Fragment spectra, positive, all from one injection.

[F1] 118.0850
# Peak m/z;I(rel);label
58.065;100;C3H8N+ (loss of C2H4O2)
71.952;22;
79.940;11;
56.963;11;
95.921;11;
Composition C5H12NO2+; not identified further. Estimated probability 1.00. tR 1.8 min.

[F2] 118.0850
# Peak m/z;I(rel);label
58.064;100;C3H8N+ (loss of C2H4O2)
58.960;11;
55.956;11;
114.954;10;
59.948;10;
56.962;5;
61.074;3;
70.905;2;
Composition C5H12NO2+; not identified further. Estimated probability 0.97. tR 1.9 min.

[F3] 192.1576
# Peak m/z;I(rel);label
98.096;100;C6H12N+ (loss of C3H10O3)
174.146;47;C9H20NO2+ (loss of H2O)
55.054;40;C4H7+
59.049;30;C3H7O+
156.137;23;C9H18NO+ (loss of 2 H2O)
116.105;19;
58.064;19;C3H8N+
96.079;16;C6H10N+ (loss of C3H12O3)
56.964;14;
70.065;13;C4H8N+
157.139;13;
135.049;9;
135.029;7;
93.033;7;
69.070;7;C5H9+
138.125;7;
118.995;7;
99.103;7;
Formula C9H21NO3, ion [M+H]+. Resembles Triisopropanolamine (CC(O)CN(CC(C)O)CC(C)O) but not peak for peak; possibly an isomer. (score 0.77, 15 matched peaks). tR 2.1 min.

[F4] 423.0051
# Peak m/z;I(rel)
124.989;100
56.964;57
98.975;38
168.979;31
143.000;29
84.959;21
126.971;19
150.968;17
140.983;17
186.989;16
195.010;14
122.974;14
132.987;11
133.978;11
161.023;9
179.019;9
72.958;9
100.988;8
No confident match or formula. tR 2.1 min.

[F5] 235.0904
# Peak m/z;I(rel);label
102.053;100;C4H8NO2+
56.049;98;C3H6N+
132.063;34;
74.058;23;
110.975;15;
86.085;14;
120.018;14;
154.930;14;
130.961;13;
86.058;13;
88.039;13;C3H6NO2+
190.997;13;
112.111;13;
116.964;13;
132.985;13;
87.064;13;
188.985;13;
113.005;13;
Likely formula C8H14N2O6 ([M+H]+, ion C8H15N2O6+). Class: Carboxylic acids and derivatives. Estimated probability 0.98. tR 2.2 min.
Chance of each structure for C8H14N2O6 [M+H]+: 38% Ethylenediaminetriacetic acid, O=C(O)CNCCN(CC(=O)O)CC(=O)O; 62% other

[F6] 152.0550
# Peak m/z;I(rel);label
135.028;100;C5H3N4O+ (loss of NH3)
110.034;42;C4H4N3O+ (loss of CH2N2)
152.053;19;
82.038;10;
82.019;10;
138.026;10;
129.040;10;
77.036;9;
136.075;9;
56.963;9;
73.028;9;
136.895;9;
80.023;9;C3H2N3+ (loss of C2H4N2O)
55.053;9;
71.949;8;
66.099;7;
67.053;6;
114.949;6;
Composition C5H6N5O+; not identified further. Estimated probability 0.97. tR 2.4 min.

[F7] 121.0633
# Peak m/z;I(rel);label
65.038;100;C5H5+ (loss of C3H4O)
103.053;92;C8H7+ (loss of H2O)
91.053;66;C7H7+ (loss of CH2O)
77.038;52;C6H5+ (loss of C2H4O)
53.038;42;C4H5+ (loss of C4H4O)
51.023;39;C4H3+ (loss of C4H6O)
55.933;22;
55.017;21;C3H3O+ (loss of C5H6)
69.069;20;
78.033;20;
67.053;20;C5H7+ (loss of C3H2O)
66.042;20;
62.980;20;
93.030;20;
109.050;19;
81.030;18;
73.890;10;
118.923;8;
Composition C8H9O+; not identified further. Estimated probability 0.97. tR 2.7 min.

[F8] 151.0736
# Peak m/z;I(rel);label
77.038;100;C6H5+ (loss of C3H6O2)
65.038;93;C5H5+ (loss of C4H6O2)
91.053;32;C7H7+ (loss of C2H4O2)
79.053;26;C6H7+ (loss of C3H4O2)
108.078;18;
52.030;17;
53.039;17;C4H5+ (loss of C5H6O2)
67.055;16;
56.964;16;
52.016;8;
77.075;7;
65.061;5;
90.078;4;
65.072;4;
138.945;4;
Composition C9H11O2+; not identified further. Estimated probability 0.94. tR 3.1 min.

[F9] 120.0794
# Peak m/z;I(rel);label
77.038;100;C6H5+ (loss of C2H5N)
103.052;72;
65.037;35;C5H5+ (loss of C3H5N)
52.025;16;
93.071;13;
52.017;13;C3H2N+ (loss of C5H8)
95.085;12;
104.057;12;
93.033;12;
53.039;12;C4H5+ (loss of C4H5N)
91.055;12;
105.068;8;
77.075;5;
103.081;4;
103.095;3;
Composition C8H10N+; not identified further. Estimated probability 0.97. tR 3.4 min.

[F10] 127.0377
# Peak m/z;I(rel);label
53.037;100;C4H5+ (loss of C2H2O3)
72.935;60;
72.982;3;
53.079;3;
56.042;2;
Composition C6H7O3+; not identified further. Estimated probability 0.95. tR 5.0 min.

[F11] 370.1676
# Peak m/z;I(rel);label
85.027;100;C4H5O2+
127.037;92;C6H7O3+
103.038;89;C4H7O3+
145.048;49;C6H9O4+
104.041;17;
163.058;15;C6H11O5+
86.035;9;
199.061;9;
271.087;9;
105.039;8;
253.069;8;C12H13O6+
61.028;8;C2H5O2+
69.035;8;
345.079;8;
290.934;8;
212.923;8;
99.043;8;C5H7O2+
73.027;8;C3H5O2+
Likely formula C14H24O10 ([M+NH4]+, ion C14H28NO10+). Class: Saccharolipids. Estimated probability 0.95. tR 5.1 min.
Chance of each structure for C14H24O10 [M+NH4]+: 23% CCOC1OC(COC(=O)CC(C)(O)CC(=O)O)C(O)C(O)C1O; 7% CCOC1OC(CO)C(OC(=O)CC(C)(O)CC(=O)O)C(O)C1O; 70% other

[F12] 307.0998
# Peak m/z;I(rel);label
85.028;100;C4H5O2+
103.039;90;C4H7O3+
127.038;64;C6H7O3+
99.043;45;C5H7O2+
97.027;40;C5H5O2+
109.027;33;C6H5O2+
73.027;31;C3H5O2+
69.032;29;C4H5O+
145.050;28;
70.036;25;
232.880;16;
262.978;15;
81.031;15;
71.048;15;C4H7O+
128.039;15;
61.028;15;C2H5O2+
155.001;15;
151.071;15;
Composition C12H19O9+; not identified further. Estimated probability 1.00. tR 5.1 min.
Chance of each structure: 30% CC(O)(CC(=O)O)CC(=O)OCC1OC(O)C(O)C(O)C1O as [M+H-H2O]+; 4% OCC1=CC(O)C(O)C(OC2C(CO)OC(O)C(O)C2O)O1 as [M+H-H2O]+; 4% CC(=O)OCC1OC(OC2COC(=O)C2)C(O)C(O)C1O as [M+H]+ (in silico); 62% other

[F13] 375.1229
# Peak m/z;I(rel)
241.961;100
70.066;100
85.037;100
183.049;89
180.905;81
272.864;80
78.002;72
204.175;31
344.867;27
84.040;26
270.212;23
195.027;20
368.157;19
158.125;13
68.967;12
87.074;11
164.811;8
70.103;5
No annotation. tR 5.4 min.

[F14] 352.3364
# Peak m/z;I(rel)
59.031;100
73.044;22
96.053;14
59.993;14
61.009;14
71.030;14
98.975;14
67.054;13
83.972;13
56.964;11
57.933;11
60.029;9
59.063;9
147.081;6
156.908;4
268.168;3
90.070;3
Unassigned. tR 5.4 min.

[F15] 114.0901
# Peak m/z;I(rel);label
114.090;100;C6H12NO+ precursor
69.069;42;C5H9+ (loss of CH3NO)
55.053;41;C4H7+ (loss of C2H5NO)
79.053;26;C6H7+ (loss of H2O + NH3)
96.079;24;C6H10N+ (loss of H2O)
55.018;15;C3H3O+ (loss of C3H9N)
86.093;13;
80.056;12;
77.037;12;
97.064;11;C6H9O+ (loss of NH3)
70.064;6;C4H8N+ (loss of C2H4O)
53.039;6;C4H5+ (loss of C2H7NO)
86.075;5;
78.039;5;
55.933;5;
55.086;2;
79.091;1;
96.121;1;
Composition C6H12NO+; not identified further. Estimated probability 1.00. tR 5.8 min.

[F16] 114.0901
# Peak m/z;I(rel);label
69.069;100;C5H9+ (loss of CH3NO)
114.090;98;C6H12NO+ precursor
79.053;63;C6H7+ (loss of H2O + NH3)
55.054;48;C4H7+ (loss of C2H5NO)
55.017;39;C3H3O+ (loss of C3H9N)
96.078;19;
72.081;10;C4H10N+ (loss of C2H2O)
72.935;10;
78.996;10;
86.096;10;C5H12N+ (loss of CO)
70.072;9;
73.083;9;
80.057;9;
97.083;9;
77.039;9;
72.044;9;C3H6NO+ (loss of C3H6)
71.083;4;
79.090;3;
Composition C6H12NO+; not identified further. Estimated probability 1.00. tR 5.9 min.

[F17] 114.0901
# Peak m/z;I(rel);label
51.022;100;C4H3+ (loss of C2H9NO)
77.037;49;
55.054;49;C4H7+ (loss of C2H5NO)
53.038;48;C4H5+ (loss of C2H7NO)
56.050;47;C3H6N+ (loss of C3H6O)
56.940;44;
51.053;4;
55.085;4;
53.069;3;
Likely formula C6H11NO ([M+H]+, ion C6H12NO+). Estimated probability 0.93. tR 5.9 min.

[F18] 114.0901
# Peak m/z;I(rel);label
55.054;100;C4H7+ (loss of C2H5NO)
68.048;47;C4H6N+ (loss of C2H6O)
54.035;46;
78.039;37;
55.085;9;
54.075;6;
54.063;5;
79.025;4;
68.072;3;
Likely formula C6H11NO ([M+H]+, ion C6H12NO+). Estimated probability 0.94. tR 6.1 min.
Chance of each structure for C6H11NO [M+H]+: 8% 2-hydroxy-2-methylpentanenitrile, CCCC(C)(O)C#N; 3% 1-azabicyclo[2.1.1]hexan-5-ylmethanol, OCC1C2CCN1C2; 3% 1-oxido-3,4,5,6-tetrahydro-2H-azepin-1-ium, [O-][N+]1=CCCCCC1; 86% other

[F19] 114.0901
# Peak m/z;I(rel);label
69.069;100;C5H9+ (loss of CH3NO)
114.089;79;C6H12NO+ precursor
55.018;73;C3H3O+ (loss of C3H9N)
96.081;57;
72.936;38;
67.053;38;C5H7+ (loss of CH5NO)
51.939;38;
56.966;37;
80.057;36;
55.045;9;
52.967;6;
56.995;5;
96.123;4;
67.100;2;
51.970;2;
Composition C6H12NO+; not identified further. Estimated probability 0.98. tR 6.3 min.

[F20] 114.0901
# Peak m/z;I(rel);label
53.038;100;C4H5+ (loss of C2H7NO)
67.932;35;
70.064;28;C4H8N+ (loss of C2H4O)
55.052;20;
53.069;7;
Likely formula C6H11NO ([M+H]+, ion C6H12NO+). Estimated probability 0.94. tR 6.5 min.
Chance of each structure for C6H11NO [M+H]+: 14% Caprolactam, OC1=NCCCCC1; 86% other

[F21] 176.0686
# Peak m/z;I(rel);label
133.050;100;C8H7NO+•
104.049;54;C7H6N+ (loss of C3H4O2)
79.040;40;C5H5N+•
161.045;25;C9H7NO2+•
134.053;23;
132.044;20;C8H6NO+ (loss of C2H4O)
144.039;20;
78.045;18;
148.937;18;
71.950;17;
51.940;17;
62.982;17;
53.036;16;
93.050;16;
80.042;15;
51.021;11;
133.081;7;
57.899;5;
Likely formula C10H9NO2 ([M+H]+, ion C10H10NO2+). Estimated probability 0.92. tR 6.5 min.
Chance of each structure for C10H9NO2 [M+H]+: 15% 4-methoxy-2h-isoquinolin-1-one, COc1c[nH]c(=O)c2ccccc12; 85% other

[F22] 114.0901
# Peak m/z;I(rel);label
55.054;100;C4H7+ (loss of C2H5NO)
55.934;95;
68.048;49;C4H6N+ (loss of C2H6O)
53.037;28;
55.085;7;
55.966;5;
Likely formula C6H11NO ([M+H]+, ion C6H12NO+). Estimated probability 0.99. tR 6.6 min.
Chance of each structure for C6H13NO2 [M+H-H2O]+: 14% Norleucine, CCCCC(N)C(=O)O; 86% other

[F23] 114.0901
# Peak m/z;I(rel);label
69.070;100;C5H9+ (loss of CH3NO)
79.053;91;C6H7+ (loss of H2O + NH3)
67.054;59;C5H7+ (loss of CH5NO)
72.985;33;
114.088;32;
80.974;32;
67.934;32;
78.043;31;
78.998;31;
83.945;17;
73.097;12;
65.961;10;
79.090;7;
69.094;6;
78.079;4;
96.075;3;
67.956;3;
67.092;3;
Composition C6H12NO+; not identified further. Estimated probability 1.00. tR 6.6 min.

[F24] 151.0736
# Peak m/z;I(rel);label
65.038;100;C5H5+ (loss of C4H6O2)
91.054;16;C7H7+ (loss of C2H4O2)
66.042;10;
95.048;10;C6H7O+ (loss of C3H4O)
53.039;10;C4H5+ (loss of C5H6O2)
109.053;10;
51.023;10;C4H3+
94.037;5;
65.073;5;
92.110;2;
Composition C9H11O2+; not identified further. Estimated probability 0.94. tR 9.8 min.

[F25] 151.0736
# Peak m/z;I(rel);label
65.038;100;C5H5+ (loss of C4H6O2)
91.054;37;C7H7+ (loss of C2H4O2)
77.039;30;C6H5+ (loss of C3H6O2)
53.038;27;C4H5+ (loss of C5H6O2)
79.053;25;C6H7+ (loss of C3H4O2)
105.004;12;
80.107;8;
65.072;6;
63.023;4;
91.092;4;
120.899;4;
77.063;3;
51.021;3;
Composition C9H11O2+; not identified further. Estimated probability 0.94. tR 9.9 min.

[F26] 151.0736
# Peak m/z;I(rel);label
65.037;100;C5H5+ (loss of C4H6O2)
91.053;40;C7H7+ (loss of C2H4O2)
63.022;28;C5H3+ (loss of C4H8O2)
66.041;20;
77.037;17;
91.104;14;
90.962;12;
67.933;12;
89.037;12;C7H5+ (loss of C2H6O2)
79.053;11;C6H7+ (loss of C3H4O2)
93.122;5;
65.073;4;
Composition C9H11O2+; not identified further. Estimated probability 0.94. tR 9.9 min.

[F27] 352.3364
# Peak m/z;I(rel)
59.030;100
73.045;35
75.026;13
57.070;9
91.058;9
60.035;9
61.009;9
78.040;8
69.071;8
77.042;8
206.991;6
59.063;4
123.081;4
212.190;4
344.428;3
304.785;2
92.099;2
No confident match or formula. tR 10.6 min.

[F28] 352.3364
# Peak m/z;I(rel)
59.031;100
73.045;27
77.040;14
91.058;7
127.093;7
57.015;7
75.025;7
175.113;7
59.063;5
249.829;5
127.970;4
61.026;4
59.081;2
No confident match or formula. tR 10.7 min.

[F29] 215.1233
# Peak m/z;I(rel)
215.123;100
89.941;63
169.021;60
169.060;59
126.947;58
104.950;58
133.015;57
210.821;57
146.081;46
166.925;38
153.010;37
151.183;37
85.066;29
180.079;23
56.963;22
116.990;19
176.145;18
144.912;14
Unknown. tR 10.7 min.

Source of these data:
Source: Brachypodium distachyon
Instrument: 6520 Quadrupole Time-of-Flight LC/MS
Preparation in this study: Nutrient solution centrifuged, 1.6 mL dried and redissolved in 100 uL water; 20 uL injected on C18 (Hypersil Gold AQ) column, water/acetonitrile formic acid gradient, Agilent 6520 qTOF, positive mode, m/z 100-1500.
Sample: material: plant growth solution; strain: Bd21 and SBW25
Title: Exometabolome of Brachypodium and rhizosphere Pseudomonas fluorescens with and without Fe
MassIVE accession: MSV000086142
